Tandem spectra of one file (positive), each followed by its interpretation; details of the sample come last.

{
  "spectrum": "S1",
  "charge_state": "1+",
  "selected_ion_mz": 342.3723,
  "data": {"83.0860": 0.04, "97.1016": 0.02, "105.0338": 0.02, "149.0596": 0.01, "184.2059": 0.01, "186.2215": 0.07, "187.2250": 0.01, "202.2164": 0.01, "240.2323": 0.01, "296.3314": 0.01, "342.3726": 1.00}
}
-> Ion formula C22H48NO+; adduct and structure open. (p = 1.00). Elutes at 5.1 min.
Peak formulas, by exact mass: 342.3726: C22H48NO+ precursor; 296.3314: C20H42N+ (loss of C2H6O); 202.2164: C12H28NO+; 186.2215: C12H28N+; 184.2059: C12H26N+; 97.1016: C7H13+; 83.0860: C6H11+
Possible structures for C22H48NO [M]+ (probability): 13% CCCCCCCCCC[N+](C)(C)CCCCCCCCCCO (in silico); 8% decyl-(2-hydroxydecyl)-dimethylazanium, CCCCCCCCCC[N+](C)(C)CC(O)CCCCCCCC; 79% something else

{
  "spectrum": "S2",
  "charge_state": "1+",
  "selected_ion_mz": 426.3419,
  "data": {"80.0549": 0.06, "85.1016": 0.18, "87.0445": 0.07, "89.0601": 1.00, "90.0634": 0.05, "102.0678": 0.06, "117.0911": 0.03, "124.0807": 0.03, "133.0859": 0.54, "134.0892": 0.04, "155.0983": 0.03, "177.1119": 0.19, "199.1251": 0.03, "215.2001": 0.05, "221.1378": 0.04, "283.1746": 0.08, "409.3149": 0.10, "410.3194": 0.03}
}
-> Likely formula C21H44O7 ([M+NH4]+, ion C21H48NO7+). Class: Organooxygen compounds. (p = 0.98). Elutes at 5.1 min.
Peak formulas, by exact mass: 409.3149: C21H45O7+ (loss of NH3); 283.1746: C12H27O7+; 221.1378: C10H21O5+; 215.2001: C13H27O2+; 177.1119: C8H17O4+; 89.0601: C4H9O2+; 87.0445: C4H7O2+; 85.1016: C6H13+
Possible structures for C21H44O7 [M+NH4]+ (probability): 49% CCCCCCCCCOCCOCCOCCOCCOCCOCCO; 51% something else

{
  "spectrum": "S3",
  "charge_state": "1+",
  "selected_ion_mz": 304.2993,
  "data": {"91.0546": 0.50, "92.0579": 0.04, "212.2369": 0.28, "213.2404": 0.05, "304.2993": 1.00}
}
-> [M]+ of C21H38N: Benzododecinium, CCCCCCCCCCCC[N+](C)(C)Cc1ccccc1, or an isomer much like it. Class: Benzene and substituted derivatives. (p = 0.97). Elutes at 5.2 min.
Peak formulas, by exact mass: 304.2993: C21H38N+ precursor; 212.2369: C14H30N+ (loss of C7H8); 91.0546: C7H7+
Possible structures for C21H38N [M]+ (probability): 97% Benzododecinium, CCCCCCCCCCCC[N+](C)(C)Cc1ccccc1; 3% something else

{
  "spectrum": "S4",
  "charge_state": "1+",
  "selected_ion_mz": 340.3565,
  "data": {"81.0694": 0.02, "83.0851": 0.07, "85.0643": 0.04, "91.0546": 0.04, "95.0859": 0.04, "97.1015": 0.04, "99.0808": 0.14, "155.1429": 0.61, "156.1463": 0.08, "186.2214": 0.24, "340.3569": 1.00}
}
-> Tentative composition C22H46NO+. (p = 0.85). Elutes at 5.2 min.
Peak formulas, by exact mass: 340.3569: C22H46NO+ precursor; 186.2214: C12H28N+; 155.1429: C10H19O+; 99.0808: C6H11O+; 97.1015: C7H13+; 95.0859: C7H11+; 85.0643: C5H9O+; 83.0851: C6H11+

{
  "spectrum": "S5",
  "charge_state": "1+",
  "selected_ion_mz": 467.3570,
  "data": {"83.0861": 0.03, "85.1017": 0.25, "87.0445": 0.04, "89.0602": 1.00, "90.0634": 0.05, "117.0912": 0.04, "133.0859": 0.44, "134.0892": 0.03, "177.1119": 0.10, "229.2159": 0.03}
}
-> Ion formula C24H51O8+; adduct and structure open. Class: Organooxygen compounds. (p = 1.00). Elutes at 5.2 min.
Peak formulas, by exact mass: 177.1119: C8H17O4+; 117.0912: C6H13O2+; 89.0602: C4H9O2+; 85.1017: C6H13+

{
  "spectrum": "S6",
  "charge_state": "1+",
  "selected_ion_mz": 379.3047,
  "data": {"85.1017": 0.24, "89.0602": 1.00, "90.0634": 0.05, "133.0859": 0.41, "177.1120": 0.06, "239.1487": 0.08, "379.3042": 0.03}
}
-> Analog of Laureth-5 (CCCCCCCCCCCCOCCOCCOCCOCCOCCO); mass difference -28.0313, -C2H4. That gives C20H42O6 ([M+H]+). Suggests C2H4 fewer (chain two carbons shorter). Treat the relationship as a lead only. Elutes at 5.2 min.
Peak formulas, by exact mass: 379.3042: C20H43O6+ precursor; 239.1487: C10H23O6+; 177.1120: C8H17O4+; 89.0602: C4H9O2+; 85.1017: C6H13+

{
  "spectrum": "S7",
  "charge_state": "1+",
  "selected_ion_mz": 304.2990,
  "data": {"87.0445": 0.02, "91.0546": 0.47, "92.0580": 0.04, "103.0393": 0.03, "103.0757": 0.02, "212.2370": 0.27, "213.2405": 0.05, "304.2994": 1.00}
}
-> [M]+ of C21H38N: Benzododecinium, CCCCCCCCCCCC[N+](C)(C)Cc1ccccc1, or an isomer much like it. Class: Benzene and substituted derivatives. (p = 0.95). Elutes at 5.3 min.
Peak formulas, by exact mass: 304.2994: C21H38N+ precursor; 212.2370: C14H30N+ (loss of C7H8); 91.0546: C7H7+
Possible structures for C21H38N [M]+ (probability): 95% Benzododecinium, CCCCCCCCCCCC[N+](C)(C)Cc1ccccc1; 5% something else

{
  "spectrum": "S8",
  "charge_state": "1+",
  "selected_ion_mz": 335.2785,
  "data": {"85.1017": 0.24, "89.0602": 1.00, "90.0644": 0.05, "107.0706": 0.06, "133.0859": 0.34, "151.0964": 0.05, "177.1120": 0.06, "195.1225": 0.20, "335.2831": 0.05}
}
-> Ion formula C18H39O5+; adduct and structure open. Class: Organooxygen compounds. (p = 1.00). Elutes at 5.3 min.
Peak formulas, by exact mass: 335.2831: C18H39O5+ precursor; 195.1225: C8H19O5+; 151.0964: C6H15O4+; 107.0706: C4H11O3+; 85.1017: C6H13+

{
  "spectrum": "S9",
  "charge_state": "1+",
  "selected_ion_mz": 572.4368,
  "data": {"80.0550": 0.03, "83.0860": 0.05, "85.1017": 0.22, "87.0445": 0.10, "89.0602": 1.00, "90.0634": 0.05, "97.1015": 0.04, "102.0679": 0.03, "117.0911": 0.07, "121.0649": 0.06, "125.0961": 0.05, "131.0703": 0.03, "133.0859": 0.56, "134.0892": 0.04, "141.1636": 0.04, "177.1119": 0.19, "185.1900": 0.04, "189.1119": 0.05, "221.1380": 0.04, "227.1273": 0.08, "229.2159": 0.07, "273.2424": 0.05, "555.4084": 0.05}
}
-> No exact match. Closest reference: Polidocanol, CCCCCCCCCCCCOCCOCCOCCOCCOCCOCCOCCOCCOCCO ([M+NH4]+ 600.4681), shifted by -28.0313 (-C2H4). So [M+NH4]+ of C28H58O10. The formula is firmer than the structure. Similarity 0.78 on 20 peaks. Elutes at 5.3 min.
Peak formulas, by exact mass: 555.4084: C28H59O10+ (loss of NH3); 273.2424: C16H33O3+; 229.2159: C14H29O2+; 221.1380: C10H21O5+; 185.1900: C12H25O+; 177.1119: C8H17O4+; 141.1636: C10H21+; 131.0703: C6H11O3+; 117.0911: C6H13O2+; 97.1015: C7H13+; 89.0602: C4H9O2+; 87.0445: C4H7O2+; 85.1017: C6H13+; 83.0860: C6H11+

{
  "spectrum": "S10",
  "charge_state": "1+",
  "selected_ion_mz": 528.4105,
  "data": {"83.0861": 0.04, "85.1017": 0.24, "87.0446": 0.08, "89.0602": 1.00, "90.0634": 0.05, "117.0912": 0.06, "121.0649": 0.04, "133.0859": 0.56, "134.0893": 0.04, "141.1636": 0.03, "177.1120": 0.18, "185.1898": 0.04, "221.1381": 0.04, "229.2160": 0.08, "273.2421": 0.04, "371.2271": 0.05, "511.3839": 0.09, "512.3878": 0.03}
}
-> Likely formula C26H54O9 ([M+NH4]+, ion C26H58NO9+). Class: Organooxygen compounds. (p = 0.99). Elutes at 5.3 min.
Peak formulas, by exact mass: 511.3839: C26H55O9+ (loss of NH3); 371.2271: C16H35O9+; 273.2421: C16H33O3+; 229.2160: C14H29O2+; 177.1120: C8H17O4+; 121.0649: C8H9O+; 117.0912: C6H13O2+; 89.0602: C4H9O2+; 87.0446: C4H7O2+; 85.1017: C6H13+
Possible structures for C26H54O9 [M+NH4]+ (probability): 46% CCCCCCCCCCOCCOCCOCCOCCOCCOCCOCCOCCO; 5% CC(C)CCCCCCCOCCOCCOCCOCCOCCOCCOCCOCCO; 49% something else

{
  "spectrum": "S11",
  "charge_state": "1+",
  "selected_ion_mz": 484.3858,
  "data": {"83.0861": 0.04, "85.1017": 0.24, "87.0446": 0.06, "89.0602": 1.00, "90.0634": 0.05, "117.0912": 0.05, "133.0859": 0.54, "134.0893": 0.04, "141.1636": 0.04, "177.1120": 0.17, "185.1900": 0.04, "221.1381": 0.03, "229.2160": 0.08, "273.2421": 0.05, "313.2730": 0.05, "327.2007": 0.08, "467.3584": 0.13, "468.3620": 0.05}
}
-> Likely formula C24H50O8 ([M+NH4]+, ion C24H54NO8+). Class: Organooxygen compounds. (p = 0.98). Elutes at 5.3 min.
Peak formulas, by exact mass: 467.3584: C24H51O8+ (loss of NH3); 327.2007: C14H31O8+; 229.2160: C14H29O2+; 177.1120: C8H17O4+; 117.0912: C6H13O2+; 89.0602: C4H9O2+; 87.0446: C4H7O2+; 85.1017: C6H13+; 83.0861: C6H11+
Possible structures for C24H50O8 [M+NH4]+ (probability): 50% CCCCCCCCCCOCCOCCOCCOCCOCCOCCOCCO; 50% something else

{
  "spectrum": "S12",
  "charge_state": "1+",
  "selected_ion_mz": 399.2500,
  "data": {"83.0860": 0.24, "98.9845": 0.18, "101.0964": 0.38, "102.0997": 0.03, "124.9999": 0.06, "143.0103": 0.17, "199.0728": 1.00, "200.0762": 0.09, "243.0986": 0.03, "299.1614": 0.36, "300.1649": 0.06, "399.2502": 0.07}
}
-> [M+H]+ of Tri(butoxyethyl)phosphate (C18H39O7P); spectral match. C(COP(=O)(OCCOCCCC)OCCOCCCC)OCCCC Isomers are not excluded. Belongs to Organic acids and derivatives / Organic phosphoric acids and derivatives. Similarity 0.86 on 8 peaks. Elutes at 5.3 min.
Peak formulas, by exact mass: 399.2502: C18H40O7P+ precursor; 299.1614: C12H28O6P+ from *OP(=O)(OCCOCCCC)OCCOCCCC; 243.0986: C8H20O6P+; 199.0728: C6H16O5P+; 143.0103: C2H8O5P+; 124.9999: C2H6O4P+; 101.0964: C6H13O+ from *CCOCCCC; 98.9845: H4O4P+; 83.0860: C6H11+

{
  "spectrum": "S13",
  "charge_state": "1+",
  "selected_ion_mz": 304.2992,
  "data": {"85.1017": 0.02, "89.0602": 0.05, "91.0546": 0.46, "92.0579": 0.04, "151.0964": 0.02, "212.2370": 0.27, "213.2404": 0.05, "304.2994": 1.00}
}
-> [M]+ of C21H38N: Benzododecinium, CCCCCCCCCCCC[N+](C)(C)Cc1ccccc1, or an isomer much like it. Class: Benzene and substituted derivatives. (p = 0.95). Elutes at 5.4 min.
Peak formulas, by exact mass: 304.2994: C21H38N+ precursor; 212.2370: C14H30N+ (loss of C7H8); 91.0546: C7H7+; 85.1017: C6H13+
Possible structures for C21H38N [M]+ (probability): 95% Benzododecinium, CCCCCCCCCCCC[N+](C)(C)Cc1ccccc1; 5% something else

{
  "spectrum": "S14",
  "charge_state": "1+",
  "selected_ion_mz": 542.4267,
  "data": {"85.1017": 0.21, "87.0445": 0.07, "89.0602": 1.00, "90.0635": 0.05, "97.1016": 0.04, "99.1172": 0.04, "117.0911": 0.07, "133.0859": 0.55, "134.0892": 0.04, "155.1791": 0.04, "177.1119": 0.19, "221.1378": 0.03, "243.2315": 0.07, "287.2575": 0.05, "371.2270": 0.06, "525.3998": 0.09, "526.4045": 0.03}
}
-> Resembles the [M+NH4]+ spectrum of Polidocanol (CCCCCCCCCCCCOCCOCCOCCOCCOCCOCCOCCOCCOCCO, m/z 600.4681); the precursor differs by -C3H6O. Likely C27H56O9, observed as [M+NH4]+. Treat the relationship as a lead only. Elutes at 5.5 min.
Peak formulas, by exact mass: 525.3998: C27H57O9+ (loss of NH3); 371.2270: C16H35O9+; 243.2315: C15H31O2+; 221.1378: C10H21O5+; 177.1119: C8H17O4+; 155.1791: C11H23+; 117.0911: C6H13O2+; 99.1172: C7H15+; 97.1016: C7H13+; 89.0602: C4H9O2+; 87.0445: C4H7O2+; 85.1017: C6H13+

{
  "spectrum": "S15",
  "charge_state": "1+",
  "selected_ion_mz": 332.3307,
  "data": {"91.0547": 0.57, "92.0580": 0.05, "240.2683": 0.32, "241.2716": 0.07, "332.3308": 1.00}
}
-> [M]+ of C23H42N: Benzyl-dimethyl-tetradecylammonium, CCCCCCCCCCCCCC[N+](C)(C)Cc1ccccc1, or an isomer much like it. Class: Benzene and substituted derivatives. (p = 0.95). Elutes at 5.5 min.
Peak formulas, by exact mass: 332.3308: C23H42N+ precursor; 240.2683: C16H34N+ (loss of C7H8); 91.0547: C7H7+
Possible structures for C23H42N [M]+ (probability): 48% Benzyl-dimethyl-tetradecylammonium, CCCCCCCCCCCCCC[N+](C)(C)Cc1ccccc1; 52% something else

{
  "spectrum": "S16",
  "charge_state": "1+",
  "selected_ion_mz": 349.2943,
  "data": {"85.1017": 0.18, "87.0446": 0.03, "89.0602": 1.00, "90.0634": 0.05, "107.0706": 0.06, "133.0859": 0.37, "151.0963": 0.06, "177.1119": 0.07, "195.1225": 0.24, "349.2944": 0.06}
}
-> Ion formula C19H41O5+; adduct and structure open. Class: Organooxygen compounds. (p = 1.00). Elutes at 5.5 min.
Peak formulas, by exact mass: 349.2944: C19H41O5+ precursor; 195.1225: C8H19O5+; 151.0963: C6H15O4+; 107.0706: C4H11O3+; 85.1017: C6H13+

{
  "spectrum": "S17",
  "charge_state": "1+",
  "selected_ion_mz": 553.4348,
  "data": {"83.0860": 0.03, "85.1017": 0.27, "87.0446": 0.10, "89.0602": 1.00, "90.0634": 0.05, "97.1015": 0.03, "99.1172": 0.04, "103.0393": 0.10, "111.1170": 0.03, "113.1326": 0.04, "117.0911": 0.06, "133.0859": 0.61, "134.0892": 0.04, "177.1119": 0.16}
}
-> Ion formula C29H61O9+; adduct and structure open. Class: Organooxygen compounds. (p = 0.98). Elutes at 5.5 min.
Peak formulas, by exact mass: 177.1119: C8H17O4+; 117.0911: C6H13O2+; 103.0393: C4H7O3+; 99.1172: C7H15+; 89.0602: C4H9O2+; 87.0446: C4H7O2+; 85.1017: C6H13+

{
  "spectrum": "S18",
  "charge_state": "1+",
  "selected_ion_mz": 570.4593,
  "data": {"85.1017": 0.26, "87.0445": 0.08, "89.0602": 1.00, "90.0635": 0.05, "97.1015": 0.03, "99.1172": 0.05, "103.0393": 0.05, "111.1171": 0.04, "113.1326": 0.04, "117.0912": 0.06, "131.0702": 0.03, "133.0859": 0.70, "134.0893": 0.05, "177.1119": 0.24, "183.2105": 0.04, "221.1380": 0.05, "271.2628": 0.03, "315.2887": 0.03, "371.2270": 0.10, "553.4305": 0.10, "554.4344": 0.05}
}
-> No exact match. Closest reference: Polidocanol, CCCCCCCCCCCCOCCOCCOCCOCCOCCOCCOCCOCCOCCO ([M+NH4]+ 600.4681), shifted by -30.0106 (-CH2O). Likely C29H60O9, observed as [M+NH4]+. Treat the relationship as a lead only. Elutes at 5.5 min.
Peak formulas, by exact mass: 553.4305: C29H61O9+ (loss of NH3); 371.2270: C16H35O9+; 271.2628: C17H35O2+; 221.1380: C10H21O5+; 183.2105: C13H27+; 177.1119: C8H17O4+; 131.0702: C6H11O3+; 117.0912: C6H13O2+; 113.1326: C8H17+; 111.1171: C8H15+; 99.1172: C7H15+; 97.1015: C7H13+; 89.0602: C4H9O2+; 87.0445: C4H7O2+; 85.1017: C6H13+

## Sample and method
Listed for the study as a whole: Homo sapiens, environmental samples
Acquired on: Orbitrap (Q-Exactive)
Study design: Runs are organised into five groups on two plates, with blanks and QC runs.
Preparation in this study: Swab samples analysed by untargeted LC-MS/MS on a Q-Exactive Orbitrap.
Material: swab
MassIVE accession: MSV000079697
